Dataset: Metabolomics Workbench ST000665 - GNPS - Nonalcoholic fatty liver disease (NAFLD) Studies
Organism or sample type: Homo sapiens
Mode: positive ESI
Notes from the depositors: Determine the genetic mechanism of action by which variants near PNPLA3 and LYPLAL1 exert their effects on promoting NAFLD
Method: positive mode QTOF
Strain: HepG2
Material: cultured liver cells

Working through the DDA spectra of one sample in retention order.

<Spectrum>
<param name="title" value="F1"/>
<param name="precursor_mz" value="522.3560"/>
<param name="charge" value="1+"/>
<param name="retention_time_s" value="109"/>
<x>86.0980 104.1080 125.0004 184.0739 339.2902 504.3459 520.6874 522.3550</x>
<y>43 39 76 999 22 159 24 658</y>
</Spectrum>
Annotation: Level 3: LPC 18:1 | C26H52NO7P | [M+H]+.
Peaks:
- 522.3550 = C26H53NO7P+ (precursor)
- 504.3459 = C26H51NO6P+ (H2O lost)
- 184.0739 = C5H15NO4P+
- 125.0004 = C2H6O4P+
- 86.0980 = C5H12N+

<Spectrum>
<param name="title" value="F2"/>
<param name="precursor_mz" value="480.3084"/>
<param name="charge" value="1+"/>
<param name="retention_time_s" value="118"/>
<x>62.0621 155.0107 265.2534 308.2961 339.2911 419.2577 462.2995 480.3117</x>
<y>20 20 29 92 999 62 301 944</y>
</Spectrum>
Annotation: lysophosphatidylethanolamine; LPE 18:1; C23H46NO7P; [M+H]+.
Peaks:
- 480.3117 = C23H47NO7P+ (precursor)
- 462.2995 = C23H45NO6P+ (H2O lost)
- 419.2577 = C21H40O6P+ (C2H7NO lost)
- 339.2911 = C21H39O3+ (C2H8NO4P lost)
- 308.2961 = C20H38NO+ (C3H9O6P lost)

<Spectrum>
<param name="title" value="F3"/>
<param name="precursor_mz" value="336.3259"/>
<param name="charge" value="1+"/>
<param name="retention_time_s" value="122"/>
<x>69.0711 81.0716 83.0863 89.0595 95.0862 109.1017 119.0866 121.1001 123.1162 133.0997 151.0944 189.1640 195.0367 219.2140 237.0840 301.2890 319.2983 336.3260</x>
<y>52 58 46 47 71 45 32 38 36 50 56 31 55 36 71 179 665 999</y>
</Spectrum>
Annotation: The ion is C22H42NO+. (p = 0.99).
Peaks:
- 336.3260 = C22H42NO+ (precursor)
- 319.2983 = C22H39O+ (NH3 lost)
- 301.2890 = C22H37+ (H2O + NH3 lost)
- 123.1162 = C9H15+
- 119.0866 = C9H11+
- 109.1017 = C8H13+
- 95.0862 = C7H11+
- 83.0863 = C6H11+
- 69.0711 = C5H9+

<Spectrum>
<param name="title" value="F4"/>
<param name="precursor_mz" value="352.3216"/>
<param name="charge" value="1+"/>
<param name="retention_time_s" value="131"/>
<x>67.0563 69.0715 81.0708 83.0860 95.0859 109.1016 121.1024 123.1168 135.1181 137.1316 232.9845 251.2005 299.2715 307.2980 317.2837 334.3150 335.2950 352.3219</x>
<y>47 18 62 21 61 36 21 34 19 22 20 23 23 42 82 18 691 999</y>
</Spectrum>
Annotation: The ion is C22H42NO2+. (p = 0.99).
Peaks:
- 352.3219 = C22H42NO2+ (precursor)
- 335.2950 = C22H39O2+ (NH3 lost)
- 317.2837 = C22H37O+ (H2O + NH3 lost)
- 307.2980 = C21H39O+ (CH3NO lost)
- 123.1168 = C9H15+
- 109.1016 = C8H13+
- 95.0859 = C7H11+
- 81.0708 = C6H9+

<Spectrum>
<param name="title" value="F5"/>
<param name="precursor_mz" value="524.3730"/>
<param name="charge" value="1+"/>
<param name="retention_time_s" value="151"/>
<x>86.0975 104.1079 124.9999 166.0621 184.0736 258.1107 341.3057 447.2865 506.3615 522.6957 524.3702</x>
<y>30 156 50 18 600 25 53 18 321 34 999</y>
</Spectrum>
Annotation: [M+H]+ of LPC 18:0, C26H54NO7P (rule-based lipid annotation). Branching and the place of the chain on the backbone are not determined.
Peaks:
- 524.3702 = C26H55NO7P+ (precursor)
- 506.3615 = C26H53NO6P+ (H2O lost)
- 341.3057 = C21H41O3+ (C5H14NO4P lost)
- 258.1107 = C8H21NO6P+
- 184.0736 = C5H15NO4P+
- 124.9999 = C2H6O4P+
- 104.1079 = C5H14NO+
- 86.0975 = C5H12N+

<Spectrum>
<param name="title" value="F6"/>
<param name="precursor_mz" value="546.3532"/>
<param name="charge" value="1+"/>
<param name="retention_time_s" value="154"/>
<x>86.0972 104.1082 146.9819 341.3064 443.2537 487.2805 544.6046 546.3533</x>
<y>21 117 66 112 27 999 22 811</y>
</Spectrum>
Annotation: LPC 18:0, C26H54NO7P, [M+Na]+ (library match). Branching and the place of the chain on the backbone are not determined.
Peaks:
- 546.3533 = C26H54NNaO7P+ (precursor)
- 487.2805 = C23H45NaO7P+ (C3H9N lost)
- 443.2537 = C21H41NaO6P+ (C5H13NO lost)
- 341.3064 = C21H41O3+
- 146.9819 = C2H5NaO4P+
- 104.1082 = C5H14NO+

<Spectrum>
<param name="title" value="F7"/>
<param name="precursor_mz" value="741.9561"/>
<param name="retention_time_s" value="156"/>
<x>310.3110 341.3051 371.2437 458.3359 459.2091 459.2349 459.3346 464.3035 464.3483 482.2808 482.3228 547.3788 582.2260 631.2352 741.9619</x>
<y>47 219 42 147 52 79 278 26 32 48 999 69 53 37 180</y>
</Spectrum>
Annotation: Unknown.

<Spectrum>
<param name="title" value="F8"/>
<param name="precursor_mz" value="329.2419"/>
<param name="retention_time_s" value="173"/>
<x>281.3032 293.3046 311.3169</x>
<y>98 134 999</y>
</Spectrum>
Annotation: No annotation.

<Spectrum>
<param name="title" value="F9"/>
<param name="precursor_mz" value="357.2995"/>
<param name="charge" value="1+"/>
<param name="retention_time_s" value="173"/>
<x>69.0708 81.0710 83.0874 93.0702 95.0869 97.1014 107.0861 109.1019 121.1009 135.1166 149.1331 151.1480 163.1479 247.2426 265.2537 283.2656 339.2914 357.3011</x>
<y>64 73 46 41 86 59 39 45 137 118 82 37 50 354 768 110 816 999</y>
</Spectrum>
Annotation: [M+H]+ of MG 18:1, C21H40O4; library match, given at the level the spectrum supports. Compound class: monoacylglycerol.
Peaks:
- 357.3011 = C21H41O4+ (precursor)
- 339.2914 = C21H39O3+ (H2O lost)
- 283.2656 = C18H35O2+ (C3H6O2 lost)
- 265.2537 = C18H33O+ (C3H8O3 lost)
- 247.2426 = C18H31+ (C3H10O4 lost)
- 163.1479 = C12H19+ (C9H22O4 lost)
- 151.1480 = C11H19+
- 149.1331 = C11H17+
- 135.1166 = C10H15+
- 121.1009 = C9H13+
- 109.1019 = C8H13+
- 107.0861 = C8H11+
- 97.1014 = C7H13+
- 95.0869 = C7H11+
- 93.0702 = C7H9+
- 81.0710 = C6H9+

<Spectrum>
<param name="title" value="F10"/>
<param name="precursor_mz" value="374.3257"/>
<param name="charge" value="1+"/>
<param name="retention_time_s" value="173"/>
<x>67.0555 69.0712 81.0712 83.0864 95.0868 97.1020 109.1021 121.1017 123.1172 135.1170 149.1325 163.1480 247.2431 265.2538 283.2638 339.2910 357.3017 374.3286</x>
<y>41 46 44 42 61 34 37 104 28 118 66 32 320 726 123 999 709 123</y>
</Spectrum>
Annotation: Lipid MG 18:1 (C21H40O4, [M+NH4]+); chains and positions are not fixed. (p = 0.91).
Peaks:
- 374.3286 = C21H44NO4+ (precursor)
- 357.3017 = C21H41O4+ (NH3 lost)
- 339.2910 = C21H39O3+ (H2O + NH3 lost)
- 283.2638 = C18H35O2+ (C3H9NO2 lost)
- 265.2538 = C18H33O+ (C3H11NO3 lost)
- 247.2431 = C18H31+ (C3H13NO4 lost)
- 149.1325 = C11H17+
- 135.1170 = C10H15+
- 121.1017 = C9H13+
- 95.0868 = C7H11+
- 83.0864 = C6H11+
- 81.0712 = C6H9+
- 69.0712 = C5H9+
- 67.0555 = C5H7+

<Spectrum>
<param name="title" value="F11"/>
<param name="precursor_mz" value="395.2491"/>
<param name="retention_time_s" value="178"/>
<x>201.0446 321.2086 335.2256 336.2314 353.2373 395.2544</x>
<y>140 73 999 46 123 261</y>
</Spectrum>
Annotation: Not annotated.

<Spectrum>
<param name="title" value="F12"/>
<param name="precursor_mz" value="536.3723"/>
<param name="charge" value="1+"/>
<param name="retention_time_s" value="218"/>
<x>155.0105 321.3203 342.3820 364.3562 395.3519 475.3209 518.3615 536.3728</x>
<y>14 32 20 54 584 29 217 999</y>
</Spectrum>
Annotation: Lipid: LPE 22:1 (C27H54NO7P, [M+H]+).
Peaks:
- 536.3728 = C27H55NO7P+ (precursor)
- 518.3615 = C27H53NO6P+ (H2O lost)
- 475.3209 = C25H48O6P+ (C2H7NO lost)
- 395.3519 = C25H47O3+ (C2H8NO4P lost)
- 364.3562 = C24H46NO+ (C3H9O6P lost)

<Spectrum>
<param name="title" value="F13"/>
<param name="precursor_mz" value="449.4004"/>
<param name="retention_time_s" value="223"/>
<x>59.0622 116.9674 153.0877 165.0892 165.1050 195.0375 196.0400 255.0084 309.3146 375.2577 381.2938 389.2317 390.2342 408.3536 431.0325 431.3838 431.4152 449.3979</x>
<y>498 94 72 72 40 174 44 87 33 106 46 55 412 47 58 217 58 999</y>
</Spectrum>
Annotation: Not annotated.

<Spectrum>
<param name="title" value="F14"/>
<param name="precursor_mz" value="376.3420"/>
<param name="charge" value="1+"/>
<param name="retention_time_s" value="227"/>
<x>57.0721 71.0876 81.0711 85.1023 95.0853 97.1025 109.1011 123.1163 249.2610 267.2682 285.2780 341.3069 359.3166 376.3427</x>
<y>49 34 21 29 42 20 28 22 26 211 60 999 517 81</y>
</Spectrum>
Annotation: Likely formula C21H42O4 ([M+NH4]+, ion C21H46NO4+). Likely class: Glycerolipids. (p = 1.00).
Peaks:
- 376.3427 = C21H46NO4+ (precursor)
- 359.3166 = C21H43O4+ (NH3 lost)
- 341.3069 = C21H41O3+ (H2O + NH3 lost)
- 285.2780 = C18H37O2+ (C3H9NO2 lost)
- 267.2682 = C18H35O+ (C3H11NO3 lost)
- 95.0853 = C7H11+

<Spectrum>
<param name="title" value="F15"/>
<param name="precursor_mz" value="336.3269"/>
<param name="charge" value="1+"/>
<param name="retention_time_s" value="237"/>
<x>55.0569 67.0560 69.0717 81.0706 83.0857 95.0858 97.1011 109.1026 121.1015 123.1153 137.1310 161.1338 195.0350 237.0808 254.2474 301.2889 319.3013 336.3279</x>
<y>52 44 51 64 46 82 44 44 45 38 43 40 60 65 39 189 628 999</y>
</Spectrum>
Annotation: The ion is C22H42NO+. (p = 0.99).
Peaks:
- 336.3279 = C22H42NO+ (precursor)
- 319.3013 = C22H39O+ (NH3 lost)
- 301.2889 = C22H37+ (H2O + NH3 lost)
- 254.2474 = C16H32NO+ (C6H10 lost)
- 161.1338 = C12H17+ (C10H25NO lost)
- 121.1015 = C9H13+
- 109.1026 = C8H13+
- 97.1011 = C7H13+
- 95.0858 = C7H11+
- 83.0857 = C6H11+
- 81.0706 = C6H9+

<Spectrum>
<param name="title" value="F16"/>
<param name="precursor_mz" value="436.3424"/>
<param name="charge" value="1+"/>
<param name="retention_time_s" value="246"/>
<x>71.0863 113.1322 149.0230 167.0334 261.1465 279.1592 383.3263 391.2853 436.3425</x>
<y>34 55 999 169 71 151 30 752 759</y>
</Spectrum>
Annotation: Likely formula C26H42O4 ([M+NH4]+, ion C26H46NO4+). Likely class: Benzene and substituted derivatives. (p = 0.94).
Peaks:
- 436.3425 = C26H46NO4+ (precursor)
- 391.2853 = C24H39O4+ (C2H7N lost)
- 279.1592 = C16H23O4+ (C10H23N lost)
- 167.0334 = C8H7O4+
- 149.0230 = C8H5O3+
- 113.1322 = C8H17+

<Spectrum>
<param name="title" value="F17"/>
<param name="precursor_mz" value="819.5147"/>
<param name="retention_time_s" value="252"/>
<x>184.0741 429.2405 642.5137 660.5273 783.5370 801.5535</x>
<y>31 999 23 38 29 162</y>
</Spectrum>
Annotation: Unassigned.

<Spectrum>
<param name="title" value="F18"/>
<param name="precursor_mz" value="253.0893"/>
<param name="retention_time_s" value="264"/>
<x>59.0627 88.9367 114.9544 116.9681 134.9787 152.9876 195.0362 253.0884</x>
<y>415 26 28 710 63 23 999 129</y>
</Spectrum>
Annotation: Unknown.

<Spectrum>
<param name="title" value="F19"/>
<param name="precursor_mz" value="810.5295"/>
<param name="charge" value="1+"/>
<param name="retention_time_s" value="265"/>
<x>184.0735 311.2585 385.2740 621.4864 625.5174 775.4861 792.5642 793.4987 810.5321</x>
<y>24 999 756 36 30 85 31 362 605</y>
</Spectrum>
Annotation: Likely formula C44H73O10P ([M+NH4]+, ion C44H77NO10P+). (p = 0.98).
Peaks:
- 810.5321 = C44H77NO10P+ (precursor)
- 793.4987 = C44H74O10P+ (NH3 lost)
- 311.2585 = C19H35O3+

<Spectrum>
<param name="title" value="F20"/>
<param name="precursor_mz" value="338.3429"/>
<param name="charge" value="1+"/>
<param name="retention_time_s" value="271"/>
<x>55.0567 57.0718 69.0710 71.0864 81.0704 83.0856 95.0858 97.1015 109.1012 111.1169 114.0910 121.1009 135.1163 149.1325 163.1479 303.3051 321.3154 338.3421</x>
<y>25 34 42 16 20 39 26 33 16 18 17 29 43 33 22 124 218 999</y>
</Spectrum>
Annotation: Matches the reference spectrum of FA 22:1 amide: C22H43NO, ion [M+H]+. Belongs to fatty acid amide.
Peaks:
- 338.3421 = C22H44NO+ (precursor)
- 321.3154 = C22H41O+ (NH3 lost)
- 303.3051 = C22H39+ (H2O + NH3 lost)
- 163.1479 = C12H19+ (C10H25NO lost)
- 149.1325 = C11H17+ (C11H27NO lost)
- 135.1163 = C10H15+
- 121.1009 = C9H13+
- 114.0910 = C6H12NO+
- 111.1169 = C8H15+
- 109.1012 = C8H13+
- 97.1015 = C7H13+
- 95.0858 = C7H11+
- 83.0856 = C6H11+
- 81.0704 = C6H9+
- 71.0864 = C5H11+
- 69.0710 = C5H9+

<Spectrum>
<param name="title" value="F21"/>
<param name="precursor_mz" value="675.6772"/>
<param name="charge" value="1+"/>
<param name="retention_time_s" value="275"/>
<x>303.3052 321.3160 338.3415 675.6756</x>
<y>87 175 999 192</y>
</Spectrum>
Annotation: The ion is C44H87N2O2+. Likely class: Fatty Acyls. (p = 0.98).
Peaks:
- 675.6756 = C44H87N2O2+ (precursor)
- 338.3415 = C22H44NO+
- 321.3160 = C22H41O+
- 303.3052 = C22H39+

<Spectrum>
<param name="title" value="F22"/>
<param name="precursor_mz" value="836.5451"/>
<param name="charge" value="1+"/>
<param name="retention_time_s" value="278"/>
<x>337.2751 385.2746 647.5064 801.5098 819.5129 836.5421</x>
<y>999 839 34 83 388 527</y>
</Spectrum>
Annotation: Likely formula C46H75O10P ([M+NH4]+, ion C46H79NO10P+). (p = 0.98).
Peaks:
- 836.5421 = C46H79NO10P+ (precursor)
- 819.5129 = C46H76O10P+ (NH3 lost)
- 801.5098 = C46H74O9P+ (H2O + NH3 lost)
- 337.2751 = C21H37O3+

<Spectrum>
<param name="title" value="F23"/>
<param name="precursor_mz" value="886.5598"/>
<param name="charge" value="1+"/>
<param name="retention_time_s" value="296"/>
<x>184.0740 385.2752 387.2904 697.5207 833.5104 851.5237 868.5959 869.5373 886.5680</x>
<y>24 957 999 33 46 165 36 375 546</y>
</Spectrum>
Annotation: Likely formula C50H77O10P ([M+NH4]+, ion C50H81NO10P+). Likely class: Glycerophospholipids. (p = 0.98).
Peaks:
- 886.5680 = C50H81NO10P+ (precursor)
- 869.5373 = C50H78O10P+ (NH3 lost)
- 851.5237 = C50H76O9P+ (H2O + NH3 lost)
- 833.5104 = C50H74O8P+ (2 H2O + NH3 lost)
- 387.2904 = C25H39O3+

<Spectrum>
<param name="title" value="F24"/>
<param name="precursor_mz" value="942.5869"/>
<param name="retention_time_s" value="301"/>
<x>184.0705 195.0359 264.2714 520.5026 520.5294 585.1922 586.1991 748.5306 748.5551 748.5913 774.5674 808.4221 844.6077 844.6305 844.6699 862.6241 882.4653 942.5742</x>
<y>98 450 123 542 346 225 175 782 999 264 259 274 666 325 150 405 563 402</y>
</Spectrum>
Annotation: No confident match or formula.

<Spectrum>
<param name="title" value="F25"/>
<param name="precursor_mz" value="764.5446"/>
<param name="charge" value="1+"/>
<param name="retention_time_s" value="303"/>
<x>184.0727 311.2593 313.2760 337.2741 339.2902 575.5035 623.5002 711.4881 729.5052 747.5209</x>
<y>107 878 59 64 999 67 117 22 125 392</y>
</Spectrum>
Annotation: Tentative composition C40H79NO10P+.
Peaks:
- 747.5209 = C40H76O10P+ (NH3 lost)
- 729.5052 = C40H74O9P+ (H2O + NH3 lost)
- 623.5002 = C34H72O7P+ (C6H7NO3 lost)
- 575.5035 = C37H67O4+ (C3H12NO6P lost)
- 339.2902 = C21H39O3+
- 337.2741 = C21H37O3+
- 313.2760 = C19H37O3+
- 311.2593 = C19H35O3+
- 184.0727 = C5H15NO4P+

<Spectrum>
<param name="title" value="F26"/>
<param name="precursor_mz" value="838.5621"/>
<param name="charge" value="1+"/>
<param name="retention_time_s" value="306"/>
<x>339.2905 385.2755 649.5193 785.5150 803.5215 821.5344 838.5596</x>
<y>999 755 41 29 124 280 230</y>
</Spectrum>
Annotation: Tentative composition C46H81NO10P+.
Peaks:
- 838.5596 = C46H81NO10P+ (precursor)
- 821.5344 = C46H78O10P+ (NH3 lost)
- 803.5215 = C46H76O9P+ (H2O + NH3 lost)
- 339.2905 = C21H39O3+

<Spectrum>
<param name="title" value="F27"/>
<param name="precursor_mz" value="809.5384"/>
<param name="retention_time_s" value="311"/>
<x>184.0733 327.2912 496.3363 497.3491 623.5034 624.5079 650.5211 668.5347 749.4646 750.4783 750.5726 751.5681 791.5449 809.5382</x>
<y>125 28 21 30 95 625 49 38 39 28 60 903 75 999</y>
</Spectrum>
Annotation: No confident match or formula.

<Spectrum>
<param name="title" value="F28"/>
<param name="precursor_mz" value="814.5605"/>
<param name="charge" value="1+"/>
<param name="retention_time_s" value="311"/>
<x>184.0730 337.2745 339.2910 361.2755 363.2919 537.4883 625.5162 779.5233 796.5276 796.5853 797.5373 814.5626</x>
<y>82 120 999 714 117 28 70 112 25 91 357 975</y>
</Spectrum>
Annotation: Likely formula C44H77O10P ([M+NH4]+, ion C44H81NO10P+). Likely class: Glycerophospholipids. (p = 0.98).
Peaks:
- 814.5626 = C44H81NO10P+ (precursor)
- 797.5373 = C44H78O10P+ (NH3 lost)
- 779.5233 = C44H76O9P+ (H2O + NH3 lost)
- 363.2919 = C23H39O3+
- 361.2755 = C23H37O3+
- 339.2910 = C21H39O3+
- 337.2745 = C21H37O3+
- 184.0730 = C5H15NO4P+

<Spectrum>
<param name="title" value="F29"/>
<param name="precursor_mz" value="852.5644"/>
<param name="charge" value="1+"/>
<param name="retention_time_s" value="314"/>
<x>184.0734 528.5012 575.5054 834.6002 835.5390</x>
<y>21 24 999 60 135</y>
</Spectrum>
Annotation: PI 34:2, C43H79O13P, [M+NH4]+; phosphatidylinositol by its class-specific fragments.
Peaks:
- 835.5390 = C43H80O13P+ (NH3 lost)
- 575.5054 = C37H67O4+
